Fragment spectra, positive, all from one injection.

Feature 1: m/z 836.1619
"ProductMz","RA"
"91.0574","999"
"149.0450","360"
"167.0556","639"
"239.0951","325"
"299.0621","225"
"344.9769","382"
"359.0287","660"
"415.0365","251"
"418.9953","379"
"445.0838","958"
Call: Unassigned. Observed at 12.0 min.

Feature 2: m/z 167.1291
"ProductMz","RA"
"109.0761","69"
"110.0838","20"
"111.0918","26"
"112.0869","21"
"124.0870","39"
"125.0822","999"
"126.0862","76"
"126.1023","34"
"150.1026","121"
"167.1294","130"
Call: Assigned ions: 150.1026 C8H12N3+, 125.0822 C5H9N4+, 109.0761 C6H9N2+. Ion C8H15N4+, likely [M+H]+ of C8H14N4; structure open. (p = 0.89). Observed at 12.2 min.

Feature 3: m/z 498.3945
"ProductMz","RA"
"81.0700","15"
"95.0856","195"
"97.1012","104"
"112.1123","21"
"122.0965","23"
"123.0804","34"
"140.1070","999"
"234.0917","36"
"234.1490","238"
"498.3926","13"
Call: Fragments: 234.1490 C14H20NO2+, 140.1070 C8H14NO+. Composition C32H52NO3+; not identified further. (p = 0.97). Observed at 12.2 min.

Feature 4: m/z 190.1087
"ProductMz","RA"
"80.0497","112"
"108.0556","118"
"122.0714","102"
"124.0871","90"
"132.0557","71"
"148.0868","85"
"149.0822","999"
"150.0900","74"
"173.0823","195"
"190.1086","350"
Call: Composition C9H12N5+; not identified further. (p = 0.99). Observed at 11.9 min.

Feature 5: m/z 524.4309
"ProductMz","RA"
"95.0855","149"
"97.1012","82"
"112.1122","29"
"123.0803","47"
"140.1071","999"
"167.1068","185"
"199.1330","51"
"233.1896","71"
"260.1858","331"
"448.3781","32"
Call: Peaks explained: 260.1858 C13H26NO4+, 233.1896 C16H25O+, 167.1068 C10H15O2+, 140.1071 C8H14NO+, 97.1012 C7H13+, 95.0855 C7H11+. Composition C31H58NO5+; not identified further. (p = 0.96). Observed at 11.8 min.

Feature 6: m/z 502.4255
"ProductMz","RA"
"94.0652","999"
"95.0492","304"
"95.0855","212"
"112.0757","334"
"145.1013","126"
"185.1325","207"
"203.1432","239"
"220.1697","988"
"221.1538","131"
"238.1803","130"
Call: Fragment formulas: 220.1697 C14H22NO+, 203.1432 C14H19O+, 112.0757 C6H10NO+, 95.0855 C7H11+, 95.0492 C6H7O+, 94.0652 C6H8N+. Composition C32H56NO3+; not identified further. (p = 0.94). Observed at 12.0 min.

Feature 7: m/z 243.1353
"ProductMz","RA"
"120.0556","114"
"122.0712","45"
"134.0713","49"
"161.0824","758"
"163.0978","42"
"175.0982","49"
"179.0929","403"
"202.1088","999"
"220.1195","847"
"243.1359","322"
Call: Composition C12H15N6+; not identified further. Another ion of the same compound would help confirm this. (p = 0.97). Observed at 12.2 min.

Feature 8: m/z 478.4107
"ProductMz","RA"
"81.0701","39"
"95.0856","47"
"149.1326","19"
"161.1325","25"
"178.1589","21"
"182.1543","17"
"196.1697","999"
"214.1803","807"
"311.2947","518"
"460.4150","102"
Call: Fragment formulas: 214.1803 C12H24NO2+, 196.1697 C12H22NO+, 95.0856 C7H11+. Composition C26H56NO6+; not identified further. Class: Fatty Acyls. (p = 0.98). Observed at 12.1 min.

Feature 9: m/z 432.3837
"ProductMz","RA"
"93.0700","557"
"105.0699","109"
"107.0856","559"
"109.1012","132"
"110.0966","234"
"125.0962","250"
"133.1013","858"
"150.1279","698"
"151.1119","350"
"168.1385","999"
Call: Main product ions: 168.1385 C10H18NO+, 150.1279 C10H16N+, 133.1013 C10H13+. Composition C28H50NO2+; not identified further. (p = 1.00). Observed at 12.3 min.

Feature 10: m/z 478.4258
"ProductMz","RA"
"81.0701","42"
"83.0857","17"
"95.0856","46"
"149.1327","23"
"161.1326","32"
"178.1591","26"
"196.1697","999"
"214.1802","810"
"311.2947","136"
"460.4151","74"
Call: Main product ions: 460.4151 C30H54NO2+, 311.2947 C20H39O2+, 214.1802 C12H24NO2+, 196.1697 C12H22NO+, 95.0856 C7H11+, 81.0701 C6H9+. Composition C30H56NO3+; not identified further. Class: Fatty Acyls. (p = 0.96). Observed at 12.0 min.

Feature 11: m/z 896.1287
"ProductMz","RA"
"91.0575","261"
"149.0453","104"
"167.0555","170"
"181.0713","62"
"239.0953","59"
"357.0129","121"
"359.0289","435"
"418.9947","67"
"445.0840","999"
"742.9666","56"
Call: Unassigned. Observed at 11.9 min.

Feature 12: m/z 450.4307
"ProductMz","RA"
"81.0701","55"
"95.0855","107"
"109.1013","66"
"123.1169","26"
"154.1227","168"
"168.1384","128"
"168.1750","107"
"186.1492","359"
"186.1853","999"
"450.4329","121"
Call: Peaks explained: 186.1853 C11H24NO+, 186.1492 C10H20NO2+, 168.1750 C11H22N+, 168.1384 C10H18NO+, 154.1227 C9H16NO+, 95.0855 C7H11+. Composition C29H56NO2+; not identified further. (p = 0.93). Observed at 12.3 min.

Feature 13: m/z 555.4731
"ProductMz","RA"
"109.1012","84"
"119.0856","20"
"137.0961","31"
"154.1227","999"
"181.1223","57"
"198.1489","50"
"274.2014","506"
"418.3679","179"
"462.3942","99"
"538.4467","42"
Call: Peaks explained: 462.3942 C29H52NO3+, 274.2014 C14H28NO4+, 154.1227 C9H16NO+, 109.1012 C8H13+. Composition C32H63N2O5+; not identified further. (p = 1.00). Observed at 12.0 min.

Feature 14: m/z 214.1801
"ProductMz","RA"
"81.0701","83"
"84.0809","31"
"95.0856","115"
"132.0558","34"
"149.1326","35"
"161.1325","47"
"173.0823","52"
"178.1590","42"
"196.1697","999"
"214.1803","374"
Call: Fragment formulas: 196.1697 C12H22NO+, 95.0856 C7H11+, 81.0701 C6H9+. Composition C12H24NO2+; not identified further. (p = 1.00). Observed at 12.1 min.

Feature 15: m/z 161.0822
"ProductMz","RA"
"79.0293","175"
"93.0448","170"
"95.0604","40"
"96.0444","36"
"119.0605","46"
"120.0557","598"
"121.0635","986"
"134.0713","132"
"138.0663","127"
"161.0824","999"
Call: Peaks explained: 120.0557 C6H6N3+, 79.0293 C4H3N2+. Composition C8H9N4+; not identified further. (p = 1.00). Observed at 11.8 min.

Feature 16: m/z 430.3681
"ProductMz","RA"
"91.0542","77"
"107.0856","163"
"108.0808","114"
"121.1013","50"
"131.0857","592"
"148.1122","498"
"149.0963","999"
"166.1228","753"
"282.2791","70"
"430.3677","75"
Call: Fragment formulas: 166.1228 C10H16NO+, 149.0963 C10H13O+, 148.1122 C10H14N+, 131.0857 C10H11+, 108.0808 C7H10N+, 107.0856 C8H11+. Composition C28H48NO2+; not identified further. (p = 0.98). Observed at 11.8 min.

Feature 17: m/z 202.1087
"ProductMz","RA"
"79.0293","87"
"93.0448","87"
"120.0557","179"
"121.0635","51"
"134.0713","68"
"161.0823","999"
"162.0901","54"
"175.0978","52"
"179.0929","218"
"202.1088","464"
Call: Peaks explained: 161.0823 C8H9N4+, 120.0557 C6H6N3+. Composition C10H12N5+; not identified further. (p = 0.99). Observed at 11.8 min.

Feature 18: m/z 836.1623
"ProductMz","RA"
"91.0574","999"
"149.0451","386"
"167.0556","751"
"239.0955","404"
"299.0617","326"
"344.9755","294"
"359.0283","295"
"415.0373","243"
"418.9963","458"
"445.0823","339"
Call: No confident match or formula. Observed at 12.4 min.

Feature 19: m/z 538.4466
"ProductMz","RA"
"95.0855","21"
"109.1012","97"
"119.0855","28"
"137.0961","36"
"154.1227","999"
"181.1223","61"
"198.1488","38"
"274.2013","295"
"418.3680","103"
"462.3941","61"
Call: Peaks explained: 418.3680 C27H48NO2+, 274.2013 C14H28NO4+, 154.1227 C9H16NO+, 109.1012 C8H13+. Composition C32H60NO5+; not identified further. (p = 0.99). Observed at 12.0 min.

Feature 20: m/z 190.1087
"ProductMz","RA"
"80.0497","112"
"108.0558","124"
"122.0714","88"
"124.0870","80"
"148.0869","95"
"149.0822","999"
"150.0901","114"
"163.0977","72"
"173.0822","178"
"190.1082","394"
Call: Main product ions: 173.0822 C9H9N4+, 149.0822 C7H9N4+, 108.0558 C5H6N3+, 80.0497 C5H6N+. Composition C9H12N5+; not identified further. (p = 0.99). Observed at 12.3 min.

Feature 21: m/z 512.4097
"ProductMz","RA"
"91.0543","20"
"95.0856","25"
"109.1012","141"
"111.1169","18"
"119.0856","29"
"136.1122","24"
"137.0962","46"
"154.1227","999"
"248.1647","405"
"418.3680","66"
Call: Peaks explained: 418.3680 C27H48NO2+, 248.1647 C15H22NO2+, 154.1227 C9H16NO+, 109.1012 C8H13+. Composition C33H54NO3+; not identified further. (p = 0.99). Observed at 12.4 min.

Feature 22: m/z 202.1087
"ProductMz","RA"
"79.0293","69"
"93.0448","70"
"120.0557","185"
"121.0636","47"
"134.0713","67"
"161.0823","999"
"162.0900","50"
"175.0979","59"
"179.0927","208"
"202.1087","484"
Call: Assigned ions: 175.0979 C9H11N4+, 161.0823 C8H9N4+, 134.0713 C7H8N3+, 120.0557 C6H6N3+, 93.0448 C5H5N2+, 79.0293 C4H3N2+. Composition C10H12N5+; not identified further. (p = 0.99). Observed at 12.3 min.

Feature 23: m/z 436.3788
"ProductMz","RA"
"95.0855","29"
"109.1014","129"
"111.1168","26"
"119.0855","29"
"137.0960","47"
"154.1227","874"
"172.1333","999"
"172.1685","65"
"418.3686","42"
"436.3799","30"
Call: Assigned ions: 172.1333 C9H18NO2+, 154.1227 C9H16NO+, 109.1014 C8H13+, 95.0855 C7H11+. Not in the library, but it fragments like FA 18:1 amide of gamma-aminobutyric acid offset by +68.0626 = +C5H8. Formula C27H49NO3, [M+H]+. The scaffold is a hypothesis. Observed at 12.3 min.

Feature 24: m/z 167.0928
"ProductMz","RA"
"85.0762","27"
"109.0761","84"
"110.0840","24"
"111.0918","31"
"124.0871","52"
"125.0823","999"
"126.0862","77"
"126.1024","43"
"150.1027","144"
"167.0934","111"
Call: Peaks explained: 125.0823 C5H9N4+, 124.0871 C6H10N3+, 109.0761 C6H9N2+. Ion C7H11N4O+, likely [M+H]+ of C7H10N4O; structure open. Class: Organonitrogen compounds. (p = 0.94). Observed at 11.9 min.
Ranked candidates for C7H10N4O [M+H]+: 0.06 CC(=O)Nc1nc(C)nc(C)n1 (in silico) | 0.05 CC(=O)Nc1nnc(C)c(C)n1 (in silico) | 0.04 N-[6-(methylamino)pyrimidin-4-yl]acetamide, CNc1cc(NC(C)=O)ncn1 | 0.85 something else

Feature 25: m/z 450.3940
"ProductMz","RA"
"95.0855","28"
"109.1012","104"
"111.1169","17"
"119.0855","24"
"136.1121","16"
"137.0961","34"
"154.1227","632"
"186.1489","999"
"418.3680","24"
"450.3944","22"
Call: Main product ions: 186.1489 C10H20NO2+, 154.1227 C9H16NO+, 109.1012 C8H13+. Composition C28H52NO3+; not identified further. Class: Fatty Acyls. (p = 1.00). Observed at 12.1 min.

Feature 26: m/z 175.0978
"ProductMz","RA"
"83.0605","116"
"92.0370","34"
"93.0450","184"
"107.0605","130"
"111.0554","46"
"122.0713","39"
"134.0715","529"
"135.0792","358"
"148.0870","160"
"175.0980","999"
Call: Assigned ions: 148.0870 C8H10N3+, 134.0715 C7H8N3+, 107.0605 C6H7N2+, 93.0450 C5H5N2+. Composition C9H11N4+; not identified further. (p = 0.97). Observed at 12.2 min.

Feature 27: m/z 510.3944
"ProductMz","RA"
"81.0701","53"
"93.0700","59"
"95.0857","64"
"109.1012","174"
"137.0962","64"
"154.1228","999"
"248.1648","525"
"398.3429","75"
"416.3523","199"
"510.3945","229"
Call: Fragment formulas: 416.3523 C27H46NO2+, 248.1648 C15H22NO2+, 154.1228 C9H16NO+, 109.1012 C8H13+. Composition C33H52NO3+; not identified further. (p = 0.91). Observed at 11.9 min.

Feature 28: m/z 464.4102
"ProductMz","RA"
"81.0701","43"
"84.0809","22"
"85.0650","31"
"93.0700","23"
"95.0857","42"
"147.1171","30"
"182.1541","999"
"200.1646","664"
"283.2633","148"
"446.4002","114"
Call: Fragments: 283.2633 C18H35O2+, 200.1646 C11H22NO2+, 182.1541 C11H20NO+. Composition C29H54NO3+; not identified further. (p = 0.91). Observed at 11.9 min.

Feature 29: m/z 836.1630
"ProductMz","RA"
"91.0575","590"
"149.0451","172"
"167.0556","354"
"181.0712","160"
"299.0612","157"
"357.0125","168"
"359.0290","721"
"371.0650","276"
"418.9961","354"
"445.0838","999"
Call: No confident match or formula. Observed at 12.1 min.

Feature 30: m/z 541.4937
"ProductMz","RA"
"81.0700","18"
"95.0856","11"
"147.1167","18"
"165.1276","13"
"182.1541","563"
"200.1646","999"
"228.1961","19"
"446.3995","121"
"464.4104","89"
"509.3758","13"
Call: Main product ions: 464.4104 C29H54NO3+, 446.3995 C29H52NO2+, 200.1646 C11H22NO2+, 182.1541 C11H20NO+. Tentative composition C32H65N2O4+. Class: Fatty Acyls. (p = 0.88). Observed at 11.9 min.

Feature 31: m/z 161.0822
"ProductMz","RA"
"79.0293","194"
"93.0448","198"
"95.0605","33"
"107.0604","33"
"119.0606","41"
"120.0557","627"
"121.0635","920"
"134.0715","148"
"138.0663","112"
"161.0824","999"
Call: Fragments: 120.0557 C6H6N3+, 93.0448 C5H5N2+. Composition C8H9N4+; not identified further. (p = 1.00). Observed at 12.4 min.

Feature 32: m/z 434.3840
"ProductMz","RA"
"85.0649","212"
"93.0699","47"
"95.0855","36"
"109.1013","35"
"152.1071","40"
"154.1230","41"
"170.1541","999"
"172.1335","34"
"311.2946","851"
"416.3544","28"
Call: Fragments: 170.1541 C10H20NO+, 85.0649 C5H9O+. Composition C24H52NO5+; not identified further. Class: Fatty Acyls. (p = 0.97). Observed at 12.1 min.

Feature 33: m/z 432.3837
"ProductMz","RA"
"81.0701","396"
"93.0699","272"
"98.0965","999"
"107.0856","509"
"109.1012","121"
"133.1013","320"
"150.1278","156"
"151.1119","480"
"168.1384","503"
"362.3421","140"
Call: Assigned ions: 168.1384 C10H18NO+, 151.1119 C10H15O+, 107.0856 C8H11+, 98.0965 C6H12N+. Ion C28H50NO2+, likely [M+H]+ of C28H49NO2; structure open. (p = 0.76). Observed at 11.8 min.

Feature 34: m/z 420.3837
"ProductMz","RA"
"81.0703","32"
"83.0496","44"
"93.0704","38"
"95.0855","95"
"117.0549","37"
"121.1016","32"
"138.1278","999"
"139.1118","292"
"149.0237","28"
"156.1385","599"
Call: Main product ions: 156.1385 C9H18NO+, 139.1118 C9H15O+, 138.1278 C9H16N+, 95.0855 C7H11+, 83.0496 C5H7O+. Composition C27H50NO2+; not identified further. (p = 0.97). Observed at 12.2 min.

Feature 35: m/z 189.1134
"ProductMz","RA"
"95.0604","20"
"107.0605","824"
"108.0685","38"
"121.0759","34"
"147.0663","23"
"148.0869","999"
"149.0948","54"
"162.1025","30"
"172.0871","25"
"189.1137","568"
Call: Composition C10H13N4+; not identified further. (p = 0.99). Observed at 12.2 min.

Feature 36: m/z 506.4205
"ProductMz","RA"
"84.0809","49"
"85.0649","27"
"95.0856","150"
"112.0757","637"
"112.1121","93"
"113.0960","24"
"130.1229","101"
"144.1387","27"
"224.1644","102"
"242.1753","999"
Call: Fragment formulas: 242.1753 C13H24NO3+, 112.0757 C6H10NO+, 95.0856 C7H11+. Tentative composition C31H56NO4+. (p = 0.71). Observed at 11.8 min.

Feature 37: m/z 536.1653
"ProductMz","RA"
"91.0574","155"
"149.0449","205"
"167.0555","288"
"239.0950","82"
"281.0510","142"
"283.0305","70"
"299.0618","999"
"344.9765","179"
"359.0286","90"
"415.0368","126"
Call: No annotation. Observed at 12.4 min.

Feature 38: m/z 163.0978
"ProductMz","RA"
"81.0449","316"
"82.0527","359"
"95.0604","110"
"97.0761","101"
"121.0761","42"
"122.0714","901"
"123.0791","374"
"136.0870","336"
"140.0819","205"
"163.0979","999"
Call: Main product ions: 136.0870 C7H10N3+, 122.0714 C6H8N3+, 95.0604 C5H7N2+, 81.0449 C4H5N2+. Composition C8H11N4+; not identified further. (p = 1.00). Observed at 12.2 min.

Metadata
Source given for the study: environmental samples
Instrument: Q Exactive
Study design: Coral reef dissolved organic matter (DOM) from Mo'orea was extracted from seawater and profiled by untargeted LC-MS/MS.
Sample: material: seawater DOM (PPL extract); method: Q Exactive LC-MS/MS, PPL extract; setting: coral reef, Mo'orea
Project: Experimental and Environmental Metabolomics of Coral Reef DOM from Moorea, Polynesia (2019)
